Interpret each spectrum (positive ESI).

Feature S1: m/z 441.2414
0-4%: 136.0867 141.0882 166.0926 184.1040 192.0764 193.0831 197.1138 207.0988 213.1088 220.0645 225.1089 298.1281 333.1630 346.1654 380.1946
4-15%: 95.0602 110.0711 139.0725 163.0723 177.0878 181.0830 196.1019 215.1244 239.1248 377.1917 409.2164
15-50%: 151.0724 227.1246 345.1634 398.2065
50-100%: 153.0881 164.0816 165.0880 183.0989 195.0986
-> Not annotated. Elutes at 171 s.

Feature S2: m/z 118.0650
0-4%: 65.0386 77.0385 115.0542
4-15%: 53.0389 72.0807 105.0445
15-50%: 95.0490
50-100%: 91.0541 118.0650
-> Ion formula C8H8N+; adduct and structure open. Possibly formed in the source. (p = 1.00). Elutes at 174 s.
Assigned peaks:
53.0389: C4H5+ (loss of C4H3N)
91.0541: C7H7+ (loss of HCN)
118.0650: C8H8N+ precursor

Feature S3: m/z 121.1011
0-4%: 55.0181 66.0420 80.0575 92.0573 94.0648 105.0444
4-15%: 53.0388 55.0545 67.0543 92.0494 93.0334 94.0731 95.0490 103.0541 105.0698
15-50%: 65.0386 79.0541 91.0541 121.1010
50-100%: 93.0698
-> Ion formula C9H13+; adduct and structure open. (p = 1.00). Elutes at 174 s.
Assigned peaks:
53.0388: C4H5+ (loss of C5H8)
55.0545: C4H7+ (loss of C5H6)
65.0386: C5H5+ (loss of C4H8)
67.0543: C5H7+ (loss of C4H6)
79.0541: C6H7+ (loss of C3H6)
91.0541: C7H7+ (loss of C2H6)
93.0698: C7H9+ (loss of C2H4)
105.0698: C8H9+ (loss of CH4)
121.1010: C9H13+ precursor

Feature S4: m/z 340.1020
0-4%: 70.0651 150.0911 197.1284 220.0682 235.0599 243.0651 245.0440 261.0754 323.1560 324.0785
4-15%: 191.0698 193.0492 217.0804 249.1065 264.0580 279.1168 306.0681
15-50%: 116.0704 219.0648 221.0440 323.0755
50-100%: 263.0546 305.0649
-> Ion formula C15H18NO8+; adduct and structure open. (p = 1.00). Elutes at 176 s.
Assigned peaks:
191.0698: C11H11O3+ (loss of C4H7NO5)
193.0492: C10H9O4+ (loss of C5H9NO4)
219.0648: C12H11O4+ (loss of C3H7NO4)
221.0440: C11H9O5+ (loss of C4H9NO3)
263.0546: C13H11O6+ (loss of C2H7NO2)
305.0649: C15H13O7+ (loss of H2O + NH3)
323.0755: C15H15O8+ (loss of NH3)

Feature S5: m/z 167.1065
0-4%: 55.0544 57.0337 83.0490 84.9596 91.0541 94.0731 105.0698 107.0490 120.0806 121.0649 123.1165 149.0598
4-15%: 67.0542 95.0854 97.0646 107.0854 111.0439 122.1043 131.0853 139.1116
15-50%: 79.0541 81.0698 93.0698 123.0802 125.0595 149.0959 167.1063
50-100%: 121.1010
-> Ion formula C10H15O2+; adduct and structure open. (p = 1.00). Elutes at 180 s.
Assigned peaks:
67.0542: C5H7+ (loss of C5H8O2)
79.0541: C6H7+ (loss of C4H8O2)
81.0698: C6H9+ (loss of C4H6O2)
93.0698: C7H9+ (loss of C3H6O2)
95.0854: C7H11+ (loss of C3H4O2)
97.0646: C6H9O+ (loss of C4H6O)
107.0854: C8H11+ (loss of C2H4O2)
111.0439: C6H7O2+ (loss of C4H8)
121.1010: C9H13+ (loss of CH2O2)
123.0802: C8H11O+ (loss of C2H4O)
125.0595: C7H9O2+ (loss of C3H6)
131.0853: C10H11+ (loss of 2 H2O)
139.1116: C9H15O+ (loss of CO)
149.0959: C10H13O+ (loss of H2O)
167.1063: C10H15O2+ precursor

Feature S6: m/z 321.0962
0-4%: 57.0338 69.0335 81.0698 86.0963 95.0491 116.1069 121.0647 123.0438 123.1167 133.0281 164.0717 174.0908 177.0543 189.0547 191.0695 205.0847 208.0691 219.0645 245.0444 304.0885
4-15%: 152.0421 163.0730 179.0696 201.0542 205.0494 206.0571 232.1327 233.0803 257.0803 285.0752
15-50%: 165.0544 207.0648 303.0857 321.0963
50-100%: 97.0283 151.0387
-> Ion C16H17O7+, likely [M+H]+ of C16H16O7; structure open. (p = 0.87). Elutes at 180 s.
Assigned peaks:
97.0283: C5H5O2+
151.0387: C8H7O3+ (loss of C8H10O4)
165.0544: C9H9O3+ (loss of C7H8O4)
179.0696: C10H11O3+ (loss of C6H6O4)
201.0542: C12H9O3+ (loss of C4H8O4)
205.0494: C11H9O4+ (loss of C5H8O3)
207.0648: C11H11O4+ (loss of C5H6O3)
233.0803: C13H13O4+ (loss of C3H4O3)
257.0803: C15H13O4+ (loss of CH2O2 + H2O)
285.0752: C16H13O5+ (loss of 2 H2O)
303.0857: C16H15O6+ (loss of H2O)
321.0963: C16H17O7+ precursor

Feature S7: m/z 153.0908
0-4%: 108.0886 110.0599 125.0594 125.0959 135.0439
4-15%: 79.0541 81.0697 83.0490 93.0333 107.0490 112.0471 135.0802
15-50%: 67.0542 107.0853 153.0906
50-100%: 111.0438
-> Ion formula C9H13O2+; adduct and structure open. (p = 1.00). Elutes at 182 s.
Assigned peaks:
67.0542: C5H7+ (loss of C4H6O2)
79.0541: C6H7+ (loss of C3H6O2)
81.0697: C6H9+ (loss of C3H4O2)
83.0490: C5H7O+ (loss of C4H6O)
93.0333: C6H5O+ (loss of C3H8O)
107.0490: C7H7O+ (loss of C2H6O)
107.0853: C8H11+ (loss of CH2O2)
111.0438: C6H7O2+ (loss of C3H6)
135.0802: C9H11O+ (loss of H2O)
153.0906: C9H13O2+ precursor

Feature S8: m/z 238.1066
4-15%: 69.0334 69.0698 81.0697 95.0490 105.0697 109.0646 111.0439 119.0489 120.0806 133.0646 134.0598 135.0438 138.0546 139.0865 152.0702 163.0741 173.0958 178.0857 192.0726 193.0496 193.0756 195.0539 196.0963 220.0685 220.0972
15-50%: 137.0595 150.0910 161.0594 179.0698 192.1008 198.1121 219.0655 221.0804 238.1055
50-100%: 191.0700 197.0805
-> Ion formula C12H16NO4+; adduct and structure open. (p = 0.99). Elutes at 182 s.
Assigned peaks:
69.0334: C4H5O+ (loss of C8H11NO3)
69.0698: C5H9+ (loss of C7H7NO4)
81.0697: C6H9+ (loss of C6H7NO4)
95.0490: C6H7O+ (loss of C6H9NO3)
105.0697: C8H9+ (loss of C4H7NO4)
109.0646: C7H9O+ (loss of C5H7NO3)
111.0439: C6H7O2+ (loss of C6H9NO2)
119.0489: C8H7O+ (loss of C4H9NO3)
120.0806: C8H10N+ (loss of C4H6O4)
133.0646: C9H9O+ (loss of C3H7NO3)
134.0598: C8H8NO+ (loss of C4H8O3)
135.0438: C8H7O2+ (loss of C4H9NO2)
137.0595: C8H9O2+ (loss of C4H7NO2)
138.0546: C7H8NO2+ (loss of C5H8O2)
150.0910: C9H12NO+ (loss of C3H4O3)
152.0702: C8H10NO2+ (loss of C4H6O2)
161.0594: C10H9O2+ (loss of C2H7NO2)
178.0857: C10H12NO2+ (loss of C2H4O2)
179.0698: C10H11O3+ (loss of C2H5NO)
191.0700: C11H11O3+ (loss of CH5NO)
192.1008: C11H14NO2+ (loss of CH2O2)
193.0496: C10H9O4+ (loss of C2H7N)
196.0963: C10H14NO3+ (loss of C2H2O)
197.0805: C10H13O4+ (loss of C2H3N)
220.0972: C12H14NO3+ (loss of H2O)
221.0804: C12H13O4+ (loss of NH3)
238.1055: C12H16NO4+ precursor

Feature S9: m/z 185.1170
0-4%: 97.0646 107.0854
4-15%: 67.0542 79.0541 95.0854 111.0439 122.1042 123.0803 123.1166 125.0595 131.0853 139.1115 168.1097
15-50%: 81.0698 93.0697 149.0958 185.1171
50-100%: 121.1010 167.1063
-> Ion formula C10H17O3+; adduct and structure open. (p = 1.00). Elutes at 183 s.
Assigned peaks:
67.0542: C5H7+ (loss of C5H10O3)
79.0541: C6H7+ (loss of C4H10O3)
81.0698: C6H9+ (loss of C4H8O3)
93.0697: C7H9+ (loss of C3H8O3)
95.0854: C7H11+ (loss of C3H6O3)
111.0439: C6H7O2+ (loss of C4H10O)
121.1010: C9H13+ (loss of CH2O2 + H2O)
123.0803: C8H11O+ (loss of C2H6O2)
123.1166: C9H15+ (loss of CH2O3)
125.0595: C7H9O2+ (loss of C3H8O)
131.0853: C10H11+ (loss of 3 H2O)
139.1115: C9H15O+ (loss of CH2O2)
149.0958: C10H13O+ (loss of 2 H2O)
167.1063: C10H15O2+ (loss of H2O)
185.1171: C10H17O3+ precursor

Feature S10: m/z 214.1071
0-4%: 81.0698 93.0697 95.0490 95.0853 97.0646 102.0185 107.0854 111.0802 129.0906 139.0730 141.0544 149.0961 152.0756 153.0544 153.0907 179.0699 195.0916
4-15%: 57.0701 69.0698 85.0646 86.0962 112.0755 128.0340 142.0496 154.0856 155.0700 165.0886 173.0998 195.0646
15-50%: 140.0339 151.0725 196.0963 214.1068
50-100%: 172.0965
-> Ion C10H16NO4+, likely [M+H]+ of C10H15NO4; structure open. (p = 0.93). Elutes at 183 s.
Assigned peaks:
57.0701: C4H9+ (loss of C6H7NO4)
69.0698: C5H9+ (loss of C5H7NO4)
85.0646: C5H9O+ (loss of C5H7NO3)
86.0962: C5H12N+ (loss of C5H4O4)
112.0755: C6H10NO+ (loss of C4H6O3)
128.0340: C5H6NO3+ (loss of C5H10O)
140.0339: C6H6NO3+ (loss of C4H10O)
142.0496: C6H8NO3+ (loss of C4H8O)
154.0856: C8H12NO2+ (loss of C2H4O2)
155.0700: C8H11O3+ (loss of C2H5NO)
172.0965: C8H14NO3+ (loss of C2H2O)
196.0963: C10H14NO3+ (loss of H2O)
214.1068: C10H16NO4+ precursor

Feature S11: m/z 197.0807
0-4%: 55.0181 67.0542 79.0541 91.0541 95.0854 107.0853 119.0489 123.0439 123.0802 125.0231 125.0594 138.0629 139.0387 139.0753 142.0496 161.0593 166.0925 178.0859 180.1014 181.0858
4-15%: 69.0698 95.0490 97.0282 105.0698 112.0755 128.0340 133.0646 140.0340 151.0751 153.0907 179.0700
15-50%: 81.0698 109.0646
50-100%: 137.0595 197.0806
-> Ion formula C10H13O4+; adduct and structure open. Possibly formed in the source. (p = 1.00). Elutes at 185 s.
Assigned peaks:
69.0698: C5H9+ (loss of C5H4O4)
79.0541: C6H7+ (loss of C4H6O4)
81.0698: C6H9+ (loss of C4H4O4)
95.0490: C6H7O+ (loss of C4H6O3)
95.0854: C7H11+ (loss of C3H2O4)
97.0282: C5H5O2+ (loss of C5H8O2)
105.0698: C8H9+ (loss of C2H4O4)
109.0646: C7H9O+ (loss of C3H4O3)
123.0439: C7H7O2+ (loss of C3H6O2)
123.0802: C8H11O+ (loss of C2H2O3)
125.0231: C6H5O3+ (loss of C4H8O)
133.0646: C9H9O+ (loss of CH2O2 + H2O)
137.0595: C8H9O2+ (loss of C2H4O2)
151.0751: C9H11O2+ (loss of CH2O2)
153.0907: C9H13O2+ (loss of CO2)
161.0593: C10H9O2+ (loss of 2 H2O)
179.0700: C10H11O3+ (loss of H2O)
197.0806: C10H13O4+ precursor

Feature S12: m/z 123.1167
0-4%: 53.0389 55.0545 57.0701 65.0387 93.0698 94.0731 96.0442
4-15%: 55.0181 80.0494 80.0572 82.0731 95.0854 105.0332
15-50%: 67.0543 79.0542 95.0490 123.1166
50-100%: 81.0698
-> Ion formula C9H15+; adduct and structure open. (p = 0.98). Elutes at 185 s.
Assigned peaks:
67.0543: C5H7+ (loss of C4H8)
79.0542: C6H7+ (loss of C3H8)
81.0698: C6H9+ (loss of C3H6)
95.0854: C7H11+ (loss of C2H4)
123.1166: C9H15+ precursor

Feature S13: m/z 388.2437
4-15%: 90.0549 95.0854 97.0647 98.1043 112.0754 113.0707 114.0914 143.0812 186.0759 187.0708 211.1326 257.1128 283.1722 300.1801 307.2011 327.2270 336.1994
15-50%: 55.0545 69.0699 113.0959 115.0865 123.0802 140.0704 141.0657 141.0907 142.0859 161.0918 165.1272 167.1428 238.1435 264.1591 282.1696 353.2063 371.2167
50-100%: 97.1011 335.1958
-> Ion C18H34N3O6+, likely [M+NH4]+ of C18H30N2O6; structure open. (p = 0.80). Elutes at 185 s.
Assigned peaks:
55.0545: C4H7+
69.0699: C5H9+
90.0549: C3H8NO2+
95.0854: C7H11+
97.0647: C6H9O+
97.1011: C7H13+
112.0754: C6H10NO+
113.0707: C5H9N2O+
113.0959: C7H13O+
114.0914: C6H12NO+
115.0865: C5H11N2O+
123.0802: C8H11O+
140.0704: C7H10NO2+
141.0657: C6H9N2O2+
141.0907: C8H13O2+
142.0859: C7H12NO2+
143.0812: C6H11N2O2+
161.0918: C6H13N2O3+
165.1272: C11H17O+
167.1428: C11H19O+
186.0759: C8H12NO4+
187.0708: C7H11N2O4+
211.1326: C12H19O3+ (loss of C6H15N3O3)
238.1435: C13H20NO3+ (loss of C5H14N2O3)
257.1128: C11H17N2O5+ (loss of C7H17NO)
264.1591: C15H22NO3+ (loss of C3H12N2O3)
282.1696: C15H24NO4+ (loss of C3H10N2O2)
300.1801: C15H26NO5+ (loss of C3H8N2O)
307.2011: C17H27N2O3+ (loss of CH7NO3)
327.2270: C17H31N2O4+ (loss of CH3NO2)
335.1958: C18H27N2O4+ (loss of 2 H2O + NH3)
353.2063: C18H29N2O5+ (loss of H2O + NH3)
371.2167: C18H31N2O6+ (loss of NH3)

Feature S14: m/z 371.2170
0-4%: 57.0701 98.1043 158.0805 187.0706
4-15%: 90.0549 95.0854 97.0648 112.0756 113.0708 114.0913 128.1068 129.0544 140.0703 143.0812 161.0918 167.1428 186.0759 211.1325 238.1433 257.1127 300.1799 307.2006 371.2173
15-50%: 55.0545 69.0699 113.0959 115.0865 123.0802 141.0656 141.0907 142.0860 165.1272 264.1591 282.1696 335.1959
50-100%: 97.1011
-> Tentative composition C18H31N2O6+. This ion alone may not settle the call. (p = 0.88). Elutes at 185 s.
Assigned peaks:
55.0545: C4H7+
69.0699: C5H9+
90.0549: C3H8NO2+
95.0854: C7H11+
97.0648: C6H9O+
97.1011: C7H13+
112.0756: C6H10NO+
113.0708: C5H9N2O+
113.0959: C7H13O+
114.0913: C6H12NO+
115.0865: C5H11N2O+
123.0802: C8H11O+
128.1068: C7H14NO+
129.0544: C6H9O3+
140.0703: C7H10NO2+
141.0656: C6H9N2O2+
141.0907: C8H13O2+
142.0860: C7H12NO2+
143.0812: C6H11N2O2+
161.0918: C6H13N2O3+
165.1272: C11H17O+
167.1428: C11H19O+
186.0759: C8H12NO4+ (loss of C10H19NO2)
211.1325: C12H19O3+ (loss of C6H12N2O3)
238.1433: C13H20NO3+ (loss of C5H11NO3)
257.1127: C11H17N2O5+ (loss of C7H14O)
264.1591: C15H22NO3+ (loss of C3H9NO3)
282.1696: C15H24NO4+ (loss of C3H7NO2)
300.1799: C15H26NO5+ (loss of C3H5NO)
307.2006: C17H27N2O3+ (loss of CH2O2 + H2O)
335.1959: C18H27N2O4+ (loss of 2 H2O)
371.2173: C18H31N2O6+ precursor

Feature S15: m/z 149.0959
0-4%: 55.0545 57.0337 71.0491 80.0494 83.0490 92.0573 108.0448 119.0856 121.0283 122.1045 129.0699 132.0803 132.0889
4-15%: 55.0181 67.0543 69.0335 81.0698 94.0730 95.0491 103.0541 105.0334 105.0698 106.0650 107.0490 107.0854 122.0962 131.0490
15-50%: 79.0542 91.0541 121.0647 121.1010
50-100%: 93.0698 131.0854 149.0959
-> Ion formula C10H13O+; adduct and structure open. (p = 1.00). Elutes at 186 s.
Assigned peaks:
55.0181: C3H3O+ (loss of C7H10)
67.0543: C5H7+ (loss of C5H6O)
69.0335: C4H5O+ (loss of C6H8)
71.0491: C4H7O+ (loss of C6H6)
79.0542: C6H7+ (loss of C4H6O)
81.0698: C6H9+ (loss of C4H4O)
91.0541: C7H7+ (loss of C3H6O)
93.0698: C7H9+ (loss of C3H4O)
95.0491: C6H7O+ (loss of C4H6)
103.0541: C8H7+ (loss of C2H6O)
105.0334: C7H5O+ (loss of C3H8)
105.0698: C8H9+ (loss of C2H4O)
107.0490: C7H7O+ (loss of C3H6)
107.0854: C8H11+ (loss of C2H2O)
121.0647: C8H9O+ (loss of C2H4)
121.1010: C9H13+ (loss of CO)
131.0854: C10H11+ (loss of H2O)
149.0959: C10H13O+ precursor

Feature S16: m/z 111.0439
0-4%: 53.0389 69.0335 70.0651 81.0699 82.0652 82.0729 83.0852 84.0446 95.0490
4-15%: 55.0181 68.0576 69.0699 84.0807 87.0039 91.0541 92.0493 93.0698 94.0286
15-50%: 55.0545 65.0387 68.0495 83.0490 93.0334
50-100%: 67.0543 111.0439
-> Ion formula C6H7O2+; adduct and structure open. (p = 1.00). Elutes at 188 s.
Assigned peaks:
55.0181: C3H3O+ (loss of C3H4O)
55.0545: C4H7+ (loss of C2O2)
65.0387: C5H5+ (loss of CH2O2)
67.0543: C5H7+ (loss of CO2)
69.0335: C4H5O+ (loss of C2H2O)
83.0490: C5H7O+ (loss of CO)
93.0334: C6H5O+ (loss of H2O)
111.0439: C6H7O2+ precursor

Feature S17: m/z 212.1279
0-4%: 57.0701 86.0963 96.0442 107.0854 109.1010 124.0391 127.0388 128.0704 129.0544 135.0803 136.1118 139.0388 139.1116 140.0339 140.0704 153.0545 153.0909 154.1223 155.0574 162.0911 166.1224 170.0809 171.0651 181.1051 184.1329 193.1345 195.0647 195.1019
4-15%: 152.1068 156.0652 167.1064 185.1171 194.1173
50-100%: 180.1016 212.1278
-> Ion C11H18NO3+, likely [M+H]+ of C11H17NO3; structure open. (p = 0.95). Elutes at 189 s.
Assigned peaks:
57.0701: C4H9+ (loss of C7H9NO3)
86.0963: C5H12N+ (loss of C6H6O3)
107.0854: C8H11+ (loss of C3H7NO3)
127.0388: C6H7O3+ (loss of C5H11N)
128.0704: C6H10NO2+ (loss of C5H8O)
129.0544: C6H9O3+ (loss of C5H9N)
139.0388: C7H7O3+ (loss of C4H11N)
140.0339: C6H6NO3+ (loss of C5H12)
152.1068: C9H14NO+ (loss of C2H4O2)
156.0652: C7H10NO3+ (loss of C4H8)
167.1064: C10H15O2+ (loss of CH3NO)
180.1016: C10H14NO2+ (loss of CH4O)
184.1329: C10H18NO2+ (loss of CO)
185.1171: C10H17O3+ (loss of HCN)
194.1173: C11H16NO2+ (loss of H2O)
195.1019: C11H15O3+ (loss of NH3)
212.1278: C11H18NO3+ precursor

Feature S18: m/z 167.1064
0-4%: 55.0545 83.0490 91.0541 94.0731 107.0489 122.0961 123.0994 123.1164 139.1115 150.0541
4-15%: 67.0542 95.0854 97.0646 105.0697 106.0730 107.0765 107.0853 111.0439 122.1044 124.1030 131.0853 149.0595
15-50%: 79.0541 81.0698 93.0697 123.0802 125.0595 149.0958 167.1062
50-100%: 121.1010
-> Ion formula C10H15O2+; adduct and structure open. (p = 1.00). Elutes at 190 s.
Assigned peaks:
67.0542: C5H7+ (loss of C5H8O2)
79.0541: C6H7+ (loss of C4H8O2)
81.0698: C6H9+ (loss of C4H6O2)
93.0697: C7H9+ (loss of C3H6O2)
95.0854: C7H11+ (loss of C3H4O2)
97.0646: C6H9O+ (loss of C4H6O)
105.0697: C8H9+ (loss of C2H6O2)
107.0853: C8H11+ (loss of C2H4O2)
111.0439: C6H7O2+ (loss of C4H8)
121.1010: C9H13+ (loss of CH2O2)
123.0802: C8H11O+ (loss of C2H4O)
125.0595: C7H9O2+ (loss of C3H6)
131.0853: C10H11+ (loss of 2 H2O)
149.0958: C10H13O+ (loss of H2O)
167.1062: C10H15O2+ precursor

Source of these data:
Mass spectrometer: Q Exactive
Preparation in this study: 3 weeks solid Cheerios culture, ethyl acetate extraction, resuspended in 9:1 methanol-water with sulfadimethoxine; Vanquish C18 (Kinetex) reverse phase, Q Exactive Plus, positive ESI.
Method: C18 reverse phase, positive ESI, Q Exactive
Run type: pooled QC
Title: Chemical and Genetic Fungal Diversity
